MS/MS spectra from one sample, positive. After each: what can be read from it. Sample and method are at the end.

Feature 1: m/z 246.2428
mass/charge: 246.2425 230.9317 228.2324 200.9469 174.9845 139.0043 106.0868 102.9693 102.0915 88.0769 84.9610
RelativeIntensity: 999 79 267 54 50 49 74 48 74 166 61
ion: [C14H32NO2+ (precursor)] - [C14H30NO+ loss of H2O] - - - - - - - -
What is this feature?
Composition C14H32NO2+; not identified further. Retention 260 s.

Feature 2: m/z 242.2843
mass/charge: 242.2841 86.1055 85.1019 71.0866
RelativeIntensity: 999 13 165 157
ion: [C16H36N+ (precursor)] - [C6H13+ loss of C10H23N] [C5H11+ loss of C11H25N]
Best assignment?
Composition C16H36N+; not identified further. Likely class: Organonitrogen compounds. Retention 401 s.

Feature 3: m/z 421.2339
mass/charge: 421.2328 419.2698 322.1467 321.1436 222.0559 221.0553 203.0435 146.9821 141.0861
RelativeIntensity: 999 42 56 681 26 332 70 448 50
ion: [C18H39NaO7P+ (precursor)] - - [C12H27NaO6P+ loss of C6H12O] - - [C6H13NaO4P+] [C2H5NaO4P+] -
Annotation?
C18H39NaO7P+; most likely C18H39O7P as [M+Na]+. No structure assigned. Likely class: Organic phosphoric acids and derivatives. Retention 405 s.
Ranked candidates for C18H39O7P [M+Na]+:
  Tri(butoxyethyl)phosphate, CCCCOCCOP(=O)(OCCOCCCC)OCCOCCCC: 17%
  not listed: 83%

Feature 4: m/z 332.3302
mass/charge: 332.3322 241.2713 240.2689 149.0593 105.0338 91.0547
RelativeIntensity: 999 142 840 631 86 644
ion: [C23H42N+ (precursor)] - [C16H34N+ loss of C7H8] - - [C7H7+]
Best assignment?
Composition C23H42N+; not identified further. Likely class: Benzene and substituted derivatives. Retention 429 s.

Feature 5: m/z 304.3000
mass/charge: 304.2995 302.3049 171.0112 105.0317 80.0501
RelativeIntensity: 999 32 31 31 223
ion: [C21H38N+ (precursor)] - - - [C5H6N+]
Which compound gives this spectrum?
Composition C21H38N+; not identified further. Likely class: Pyridines and derivatives. Retention 452 s.

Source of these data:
MS platform: impact
Study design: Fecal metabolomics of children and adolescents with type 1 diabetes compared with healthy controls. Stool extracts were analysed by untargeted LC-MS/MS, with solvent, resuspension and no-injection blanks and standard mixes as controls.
Sample: method: C18 reverse phase, positive ESI, Bruker Maxis Impact; run type: blank
Project: SEED Grants - - Fecal
Keywords: GNPS, SEED Grants, Metabolomics, Fecal
